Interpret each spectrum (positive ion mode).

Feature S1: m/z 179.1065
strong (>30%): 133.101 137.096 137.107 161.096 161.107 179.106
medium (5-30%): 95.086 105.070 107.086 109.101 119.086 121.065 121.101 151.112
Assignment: Composition C11H15O2+; not identified further. Retention 290 s.
Candidates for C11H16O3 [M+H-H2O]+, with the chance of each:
  Loliolide, CC1(C)CC(O)CC2(C)OC(=O)C=C12 0.12
  other 0.88

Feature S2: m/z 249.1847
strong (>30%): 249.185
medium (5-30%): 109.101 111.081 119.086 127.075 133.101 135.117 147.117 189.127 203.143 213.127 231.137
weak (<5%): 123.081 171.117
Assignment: Assigned ions: 127.075 C7H11O2+, 119.086 C9H11+, 111.081 C7H11O+, 109.101 C8H13+. Composition C16H25O2+; not identified further. Retention 290 s.

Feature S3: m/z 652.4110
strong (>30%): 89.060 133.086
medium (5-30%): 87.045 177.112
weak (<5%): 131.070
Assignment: Tentative: HO-PEG14-OH (C28H58O15, [M+NH4]+), O(CCOCCOCCO)CCOCCOCCOCCOCCOCCOCCOCCOCCOCCOCCO, or a close isomer. Retention 290 s.

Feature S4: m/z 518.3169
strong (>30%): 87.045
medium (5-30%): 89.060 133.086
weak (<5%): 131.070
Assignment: Assigned ions: 89.060 C4H9O2+, 87.045 C4H7O2+. Ion C22H48NO12+, likely [M+NH4]+ of C22H44O12; structure open. Likely class: Carboxylic acids and derivatives. Retention 291 s.
Candidates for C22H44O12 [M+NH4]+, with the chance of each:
  CC(=O)OCCOCCOCCOCCOCCOCCOCCOCCOCCOCCO (in silico) 0.21
  COC(=O)CCOCCOCCOCCOCCOCCOCCOCCOCCOCCO 0.03
  other 0.76

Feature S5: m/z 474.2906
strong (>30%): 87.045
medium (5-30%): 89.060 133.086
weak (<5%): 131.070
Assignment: Main product ions: 89.060 C4H9O2+, 87.045 C4H7O2+. Ion C20H44NO11+, likely [M+NH4]+ of C20H40O11; structure open. Likely class: Organooxygen compounds. Retention 291 s.
Candidates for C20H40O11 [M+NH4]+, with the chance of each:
  CC(=O)OCCOCCOCCOCCOCCOCCOCCOCCOCCO (in silico) 0.23
  other 0.77

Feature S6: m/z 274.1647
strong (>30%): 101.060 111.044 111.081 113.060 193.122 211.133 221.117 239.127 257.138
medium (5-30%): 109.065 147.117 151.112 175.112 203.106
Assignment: Ion C13H24NO5+, likely [M+NH4]+ of C13H20O5; structure open. Retention 292 s.
Candidates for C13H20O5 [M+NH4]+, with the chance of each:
  CC1CC(C)(C2OC(=O)C(C)C(O)C2C)OC1=O 0.37
  CC(=O)C1(C)CC2(O)CC(C)(C(C)=O)OC2(C)O1 0.08
  other 0.55

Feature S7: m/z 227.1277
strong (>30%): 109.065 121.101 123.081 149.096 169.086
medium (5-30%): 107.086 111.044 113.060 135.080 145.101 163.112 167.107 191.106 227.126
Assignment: Assigned ions: 169.086 C9H13O3+, 163.112 C11H15O+, 109.065 C7H9O+. Ion C12H19O4+, likely [M+H]+ of C12H18O4; structure open. Retention 295 s.

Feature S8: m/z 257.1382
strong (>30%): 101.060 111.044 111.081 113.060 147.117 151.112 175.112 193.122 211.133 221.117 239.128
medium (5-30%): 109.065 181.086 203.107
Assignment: Composition C13H21O5+; not identified further. Retention 295 s.

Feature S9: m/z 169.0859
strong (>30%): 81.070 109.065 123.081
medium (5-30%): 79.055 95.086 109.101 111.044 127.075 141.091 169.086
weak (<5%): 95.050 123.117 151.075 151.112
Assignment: Composition C9H13O3+; not identified further. Retention 296 s.

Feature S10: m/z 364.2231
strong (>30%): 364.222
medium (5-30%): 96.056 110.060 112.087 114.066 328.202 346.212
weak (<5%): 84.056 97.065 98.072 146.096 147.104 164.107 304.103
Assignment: Ion C19H30N3O4+, likely [M+H]+ of C19H29N3O4; structure open. Retention 300 s.

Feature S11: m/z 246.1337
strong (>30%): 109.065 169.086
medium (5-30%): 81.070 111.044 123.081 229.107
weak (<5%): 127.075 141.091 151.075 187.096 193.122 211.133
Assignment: Peaks explained: 229.107 C11H17O5+, 169.086 C9H13O3+, 109.065 C7H9O+, 81.070 C6H9+. Ion C11H20NO5+, likely [M+NH4]+ of C11H16O5; structure open. Retention 300 s.

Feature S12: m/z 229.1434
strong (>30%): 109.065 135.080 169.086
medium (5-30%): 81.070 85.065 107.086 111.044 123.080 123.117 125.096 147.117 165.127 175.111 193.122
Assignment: Fragment formulas: 169.086 C9H13O3+, 109.065 C7H9O+. Ion C12H21O4+, likely [M+H]+ of C12H20O4; structure open. Retention 307 s.

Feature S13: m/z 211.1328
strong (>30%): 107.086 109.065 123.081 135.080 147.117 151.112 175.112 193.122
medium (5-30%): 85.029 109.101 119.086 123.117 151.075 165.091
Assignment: Composition C12H19O3+; not identified further. Retention 312 s.

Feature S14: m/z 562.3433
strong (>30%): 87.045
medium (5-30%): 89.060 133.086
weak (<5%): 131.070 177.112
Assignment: Main product ions: 131.070 C6H11O3+, 89.060 C4H9O2+, 87.045 C4H7O2+. Ion C24H52NO13+, likely [M+NH4]+ of C24H48O13; structure open. Likely class: Organooxygen compounds. Retention 312 s.
Candidates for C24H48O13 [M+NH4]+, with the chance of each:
  CC(=O)OCCOCCOCCOCCOCCOCCOCCOCCOCCOCCOCCO (in silico) 0.22
  other 0.78

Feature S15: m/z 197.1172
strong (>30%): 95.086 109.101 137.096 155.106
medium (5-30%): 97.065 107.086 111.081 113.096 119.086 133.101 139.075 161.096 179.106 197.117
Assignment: Composition C11H17O3+; not identified further. Retention 312 s.

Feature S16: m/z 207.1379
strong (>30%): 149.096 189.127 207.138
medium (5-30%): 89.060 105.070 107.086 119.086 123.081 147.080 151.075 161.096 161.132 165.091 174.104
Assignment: Fragment formulas: 189.127 C13H17O+, 161.132 C12H17+, 119.086 C9H11+. Composition C13H19O2+; not identified further. Retention 313 s.

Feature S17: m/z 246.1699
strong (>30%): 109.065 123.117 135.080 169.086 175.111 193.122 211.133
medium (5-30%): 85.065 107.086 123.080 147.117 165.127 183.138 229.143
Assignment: Ion C12H24NO4+, likely [M+NH4]+ of C12H20O4; structure open. Retention 313 s.
Candidates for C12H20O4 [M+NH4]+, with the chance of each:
  4-hydroxy-3,5-dimethyl-6-[(2S)-4-oxopentan-2-yl]oxan-2-one, CC(=O)CC(C)C1OC(=O)C(C)C(O)C1C 0.16
  other 0.84

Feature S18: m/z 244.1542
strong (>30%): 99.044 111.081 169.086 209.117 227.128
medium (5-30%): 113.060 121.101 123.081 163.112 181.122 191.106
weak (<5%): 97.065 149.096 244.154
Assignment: Fragment formulas: 227.128 C12H19O4+, 209.117 C12H17O3+, 169.086 C9H13O3+, 113.060 C6H9O2+, 111.081 C7H11O+, 99.044 C5H7O2+. Composition C12H22NO4+; not identified further. Retention 314 s.

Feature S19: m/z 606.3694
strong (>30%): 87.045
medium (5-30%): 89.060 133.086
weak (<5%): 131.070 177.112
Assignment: Fragment formulas: 131.070 C6H11O3+, 89.060 C4H9O2+, 87.045 C4H7O2+. Ion C26H56NO14+, likely [M+NH4]+ of C26H52O14; structure open. Likely class: Carboxylic acids and derivatives. Retention 317 s.
Candidates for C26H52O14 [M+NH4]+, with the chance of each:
  CC(=O)OCCOCCOCCOCCOCCOCCOCCOCCOCCOCCOCCOCCO (in silico) 0.23
  other 0.77

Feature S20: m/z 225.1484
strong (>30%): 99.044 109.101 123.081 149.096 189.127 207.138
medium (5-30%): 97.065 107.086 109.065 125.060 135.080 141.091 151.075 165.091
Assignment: Composition C13H21O3+; not identified further. Retention 318 s.

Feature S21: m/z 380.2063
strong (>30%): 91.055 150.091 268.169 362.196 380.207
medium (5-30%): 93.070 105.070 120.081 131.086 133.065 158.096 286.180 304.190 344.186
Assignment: Ion C20H30NO6+, likely [M+H]+ of C20H29NO6; structure open. Retention 319 s.

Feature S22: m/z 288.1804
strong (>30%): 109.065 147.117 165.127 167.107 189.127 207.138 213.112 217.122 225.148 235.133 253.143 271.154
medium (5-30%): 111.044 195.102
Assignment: Fragment formulas: 271.154 C14H23O5+, 253.143 C14H21O4+, 207.138 C13H19O2+. Composition C14H26NO5+; not identified further. Retention 322 s.

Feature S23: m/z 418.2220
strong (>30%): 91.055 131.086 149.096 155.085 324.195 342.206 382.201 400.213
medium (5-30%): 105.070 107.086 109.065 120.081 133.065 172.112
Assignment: Assigned ions: 400.213 C23H30NO5+, 382.201 C23H28NO4+, 91.055 C7H7+. Composition C23H32NO6+; not identified further. Retention 325 s.

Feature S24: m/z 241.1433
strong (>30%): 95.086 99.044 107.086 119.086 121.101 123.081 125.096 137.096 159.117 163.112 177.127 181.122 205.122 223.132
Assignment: Composition C13H21O4+; not identified further. Retention 328 s.

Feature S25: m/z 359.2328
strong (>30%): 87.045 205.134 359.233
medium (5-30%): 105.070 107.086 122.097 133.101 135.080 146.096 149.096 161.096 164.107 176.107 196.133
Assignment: Ion C21H31N2O3+, likely [M+H]+ of C21H30N2O3; structure open. Retention 328 s.

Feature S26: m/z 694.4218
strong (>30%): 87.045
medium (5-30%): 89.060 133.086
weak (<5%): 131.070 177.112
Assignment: Ion C30H64NO16+, likely [M+NH4]+ of C30H60O16; structure open. Likely class: Organooxygen compounds. Retention 329 s.
Candidates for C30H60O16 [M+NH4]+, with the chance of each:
  CC(=O)OCCOCCOCCOCCOCCOCCOCCOCCOCCOCCOCCOCCOCCOCCO (in silico) 0.18
  other 0.82

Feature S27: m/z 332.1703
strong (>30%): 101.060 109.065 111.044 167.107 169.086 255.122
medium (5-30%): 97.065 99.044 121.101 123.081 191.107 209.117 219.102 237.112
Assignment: Ion C15H26NO7+, likely [M+NH4]+ of C15H22O7; structure open. Retention 332 s.

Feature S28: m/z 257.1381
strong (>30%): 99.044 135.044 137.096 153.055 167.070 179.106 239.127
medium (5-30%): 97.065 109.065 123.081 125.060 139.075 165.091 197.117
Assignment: Ion C13H21O5+, likely [M+H]+ of C13H20O5; structure open. Retention 333 s.

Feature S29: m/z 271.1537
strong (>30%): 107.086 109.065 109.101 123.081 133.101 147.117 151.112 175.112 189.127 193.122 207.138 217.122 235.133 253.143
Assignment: Fragments: 235.133 C14H19O3+, 217.122 C14H17O2+, 207.138 C13H19O2+, 193.122 C12H17O2+, 151.112 C10H15O+, 107.086 C8H11+. Level 3: related to the [M+H]+ ion of artemisinin, CC1CCC2C(C)C(=O)OC3OC4(C)CCC1C32OO4, with -C (-12.0000 Da). That gives C14H22O5 ([M+H]+). Treat the relationship as a lead only. Retention 336 s.

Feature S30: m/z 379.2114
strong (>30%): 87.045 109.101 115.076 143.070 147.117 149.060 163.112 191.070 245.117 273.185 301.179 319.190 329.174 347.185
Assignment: Fragment formulas: 319.190 C19H27O4+, 163.112 C11H15O+, 143.070 C7H11O3+, 115.076 C6H11O2+. Composition C21H31O6+; not identified further. Retention 339 s.

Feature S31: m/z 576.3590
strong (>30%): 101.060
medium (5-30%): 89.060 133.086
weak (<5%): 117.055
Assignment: Ion C25H54NO13+, likely [M+NH4]+ of C25H50O13; structure open. Retention 340 s.
Candidates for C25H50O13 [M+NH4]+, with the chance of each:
  COC(=O)CCCOCCOCCOCCOCCOCCOCCOCCOCCOCCOCCO (in silico) 0.07
  CCOC(=O)CCOCCOCCOCCOCCOCCOCCOCCOCCOCCOCCO 0.05
  COCCOCCOCCOCCOCCOCCOCCOCCOCCOCCOCCC(=O)OC 0.03
  other 0.85

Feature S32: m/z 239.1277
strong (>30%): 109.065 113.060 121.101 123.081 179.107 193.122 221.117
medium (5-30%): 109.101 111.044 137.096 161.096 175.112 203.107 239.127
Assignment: Fragments: 193.122 C12H17O2+, 179.107 C11H15O2+. Composition C13H19O4+; not identified further. Retention 343 s.

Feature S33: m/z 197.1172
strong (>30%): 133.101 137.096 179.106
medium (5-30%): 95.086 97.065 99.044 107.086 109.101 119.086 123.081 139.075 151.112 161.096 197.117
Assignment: Assigned ions: 179.106 C11H15O2+, 95.086 C7H11+. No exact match. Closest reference: 5-(6-Methyl-6-hydroxyheptyl)furan-2(5H)-one, CC(C)(O)CCCCCC1C=CC(=O)O1 ([M+H-H2O]+ 195.1380), shifted by +1.9793 (+O -CH2). That gives C11H17O3+. The link is tentative. Retention 344 s.

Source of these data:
Source given for the study: environmental samples
Mass spectrometer: Q Exactive
This injection: material: seawater dissolved organic matter; extract: PPL solid-phase extraction
Project: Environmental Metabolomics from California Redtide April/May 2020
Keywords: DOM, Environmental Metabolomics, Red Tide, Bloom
